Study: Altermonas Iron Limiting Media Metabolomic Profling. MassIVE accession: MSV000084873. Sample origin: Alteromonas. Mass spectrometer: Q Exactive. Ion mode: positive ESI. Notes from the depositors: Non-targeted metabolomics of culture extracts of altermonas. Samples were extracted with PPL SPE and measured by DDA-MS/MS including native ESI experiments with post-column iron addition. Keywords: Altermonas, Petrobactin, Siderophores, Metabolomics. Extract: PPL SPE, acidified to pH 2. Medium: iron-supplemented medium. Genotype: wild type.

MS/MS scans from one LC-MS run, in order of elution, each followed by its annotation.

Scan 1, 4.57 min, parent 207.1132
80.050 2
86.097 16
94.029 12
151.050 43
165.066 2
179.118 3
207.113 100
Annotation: The ion is C11H15N2O2+. (p = 0.99).
Peak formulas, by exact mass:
  207.113 precursor
  179.118 C10H15N2O+
  165.066 C8H9N2O2+
  151.050 C7H7N2O2+
  94.029 C5H4NO+
  86.097 C5H12N+
  80.050 C5H6N+

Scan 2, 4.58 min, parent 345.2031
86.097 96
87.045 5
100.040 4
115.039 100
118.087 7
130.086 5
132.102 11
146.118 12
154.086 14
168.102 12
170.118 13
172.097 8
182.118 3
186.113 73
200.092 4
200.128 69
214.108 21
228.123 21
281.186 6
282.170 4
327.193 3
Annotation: Likely formula C16H28N2O6 ([M+H]+, ion C16H29N2O6+). Class: Carboxylic acids and derivatives. (p = 1.00).
Peak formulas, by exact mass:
  281.186 C15H25N2O3+
  228.123 C11H18NO4+
  214.108 C10H16NO4+
  200.128 C10H18NO3+
  200.092 C9H14NO4+
  186.113 C9H16NO3+
  172.097 C8H14NO3+
  170.118 C9H16NO2+
  168.102 C9H14NO2+
  154.086 C8H12NO2+
  146.118 C7H16NO2+
  132.102 C6H14NO2+
  130.086 C6H12NO2+
  118.087 C5H12NO2+
  115.039 C5H7O3+
  87.045 C4H7O2+
  86.097 C5H12N+

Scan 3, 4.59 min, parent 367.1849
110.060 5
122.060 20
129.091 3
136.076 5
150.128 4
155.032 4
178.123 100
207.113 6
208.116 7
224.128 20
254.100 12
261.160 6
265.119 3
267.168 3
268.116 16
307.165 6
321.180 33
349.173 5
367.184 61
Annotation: Likely formula C16H28N2O6 ([M+Na]+, ion C16H28N2NaO6+). This ion alone may not settle the call. (p = 0.92).
Peak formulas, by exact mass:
  367.184 precursor
  349.173 C16H26N2NaO5+
  307.165 C16H23N2O4+
  268.116 C11H19NNaO5+
  261.160 C15H21N2O2+
  254.100 C10H17NNaO5+
  224.128 C12H18NO3+
  207.113 C11H15N2O2+
  178.123 C11H16NO+
  150.128 C10H16N+
  136.076 C8H10NO+
  122.060 C7H8NO+
  110.060 C6H8NO+

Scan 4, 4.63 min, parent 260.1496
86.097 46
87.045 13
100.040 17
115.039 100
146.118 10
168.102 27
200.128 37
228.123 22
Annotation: Likely formula C12H21NO5 ([M+H]+, ion C12H22NO5+). (p = 0.99).
Chance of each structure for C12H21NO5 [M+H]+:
  CCC(C)C(NC(=O)CCC(=O)OC)C(=O)OC: 0.45
  other: 0.55
Peak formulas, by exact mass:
  228.123 C11H18NO4+
  200.128 C10H18NO3+
  168.102 C9H14NO2+
  146.118 C7H16NO2+
  115.039 C5H7O3+
  100.040 C4H6NO2+
  87.045 C4H7O2+
  86.097 C5H12N+

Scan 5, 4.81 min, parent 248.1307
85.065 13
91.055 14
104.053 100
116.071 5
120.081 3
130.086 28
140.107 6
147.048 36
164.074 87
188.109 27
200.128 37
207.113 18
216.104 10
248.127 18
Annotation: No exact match. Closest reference: Met-C5:0, CCCCC(=O)NC(CCSC)C(=O)O ([M+H]+ 234.1158), shifted by +14.0157 (+CH2). (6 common, 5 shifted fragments) Likely C11H21NO3S, observed as [M+H]+. Likely change: one more CH2 (methylated form or homolog).
Peak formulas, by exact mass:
  200.128 C10H18NO3+
  164.074 C6H14NO2S+
  147.048 C6H11O2S+
  140.107 C8H14NO+
  130.086 C6H12NO2+
  116.071 C5H10NO2+
  104.053 C4H10NS+
  91.055 C7H7+
  85.065 C5H9O+

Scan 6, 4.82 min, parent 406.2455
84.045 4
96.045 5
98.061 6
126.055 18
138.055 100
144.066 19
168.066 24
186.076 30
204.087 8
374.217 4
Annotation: Likely formula C19H35NO8 ([M+H]+, ion C19H36NO8+). (p = 0.99).
Peak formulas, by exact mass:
  204.087 C8H14NO5+
  186.076 C8H12NO4+
  168.066 C8H10NO3+
  144.066 C6H10NO3+
  138.055 C7H8NO2+
  126.055 C6H8NO2+
  98.061 C5H8NO+
  96.045 C5H6NO+

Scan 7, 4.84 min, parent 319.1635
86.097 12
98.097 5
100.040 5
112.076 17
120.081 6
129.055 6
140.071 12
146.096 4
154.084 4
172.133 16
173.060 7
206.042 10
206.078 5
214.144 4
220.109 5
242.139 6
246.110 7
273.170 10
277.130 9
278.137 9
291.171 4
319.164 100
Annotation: The ion is C15H24N2NaO4+. This ion alone may not settle the call. (p = 0.97).
Peak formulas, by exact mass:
  319.164 precursor
  278.137 C13H21NNaO4+
  277.130 C13H20NNaO4+•
  246.110 C12H17NNaO3+
  242.139 C12H20NO4+
  220.109 C13H16O3+•
  214.144 C11H20NO3+
  206.042 C8H9NNaO4+
  173.060 C11H9O2+
  172.133 C9H18NO2+
  154.084 C6H13NNaO2+
  146.096 C10H12N+
  140.071 C7H10NO2+
  129.055 C6H9O3+
  120.081 C8H10N+
  112.076 C6H10NO+
  100.040 C4H6NO2+
  98.097 C6H12N+
  86.097 C5H12N+

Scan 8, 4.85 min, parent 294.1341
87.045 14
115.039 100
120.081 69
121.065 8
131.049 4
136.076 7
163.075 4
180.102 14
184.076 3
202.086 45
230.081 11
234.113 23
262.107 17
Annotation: The ion is C15H20NO5+. (p = 1.00).
Peak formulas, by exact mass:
  262.107 C14H16NO4+
  234.113 C13H16NO3+
  230.081 C13H12NO3+
  202.086 C12H12NO2+
  180.102 C10H14NO2+
  136.076 C8H10NO+
  121.065 C8H9O+
  120.081 C8H10N+
  115.039 C5H7O3+
  87.045 C4H7O2+

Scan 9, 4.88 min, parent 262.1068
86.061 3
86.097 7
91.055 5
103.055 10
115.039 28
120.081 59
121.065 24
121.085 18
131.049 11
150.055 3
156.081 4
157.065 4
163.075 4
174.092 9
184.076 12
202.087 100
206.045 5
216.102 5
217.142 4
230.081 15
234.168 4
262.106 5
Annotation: The ion is C14H16NO4+. (p = 0.96).
Peak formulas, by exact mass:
  262.106 precursor
  230.081 C13H12NO3+
  216.102 C13H14NO2+
  206.045 C10H8NO4+
  202.087 C12H12NO2+
  184.076 C12H10NO+
  174.092 C11H12NO+
  163.075 C10H11O2+
  156.081 C11H10N+
  131.049 C9H7O+
  121.065 C8H9O+
  120.081 C8H10N+
  115.039 C5H7O3+
  103.055 C8H7+
  91.055 C7H7+

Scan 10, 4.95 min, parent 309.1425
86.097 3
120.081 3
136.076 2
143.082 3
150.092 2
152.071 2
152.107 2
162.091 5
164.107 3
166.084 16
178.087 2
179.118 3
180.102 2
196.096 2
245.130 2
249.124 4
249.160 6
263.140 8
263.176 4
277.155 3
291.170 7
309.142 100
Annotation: The ion is C13H22N2NaO5+. This ion alone may not settle the call. (p = 0.94).
Peak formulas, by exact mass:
  309.142 precursor
  249.124 C13H17N2O3+
  196.096 C10H14NO3+
  180.102 C10H14NO2+
  179.118 C10H15N2O+
  178.087 C10H12NO2+
  166.084 C7H13NNaO2+
  164.107 C10H14NO+
  162.091 C10H12NO+
  152.107 C9H14NO+
  152.071 C8H10NO2+
  150.092 C9H12NO+
  143.082 C6H11N2O2+
  136.076 C8H10NO+
  120.081 C8H10N+
  86.097 C5H12N+

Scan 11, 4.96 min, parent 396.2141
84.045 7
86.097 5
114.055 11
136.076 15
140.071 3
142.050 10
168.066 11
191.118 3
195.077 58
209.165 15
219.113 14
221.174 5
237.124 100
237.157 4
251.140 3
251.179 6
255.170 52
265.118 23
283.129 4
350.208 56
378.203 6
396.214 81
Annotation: Likely formula C19H29N3O6 ([M+H]+, ion C19H30N3O6+). (p = 0.92).
Peak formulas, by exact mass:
  396.214 precursor
  378.203 C19H28N3O5+
  350.208 C18H28N3O4+
  283.129 C13H19N2O5+
  265.118 C13H17N2O4+
  255.170 C13H23N2O3+
  237.124 C12H17N2O3+
  219.113 C12H15N2O2+
  209.165 C12H21N2O+
  195.077 C9H11N2O3+
  168.066 C8H10NO3+
  142.050 C6H8NO3+
  136.076 C8H10NO+
  114.055 C5H8NO2+
  86.097 C5H12N+
  84.045 C4H6NO+

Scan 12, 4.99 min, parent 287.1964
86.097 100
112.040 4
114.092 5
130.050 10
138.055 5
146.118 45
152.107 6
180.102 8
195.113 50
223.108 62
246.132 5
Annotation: Likely formula C14H26N2O4 ([M+H]+, ion C14H27N2O4+). (p = 0.96).
Peak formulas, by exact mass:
  152.107 C9H14NO+
  146.118 C7H16NO2+
  138.055 C7H8NO2+
  130.050 C5H8NO3+
  114.092 C6H12NO+
  86.097 C5H12N+
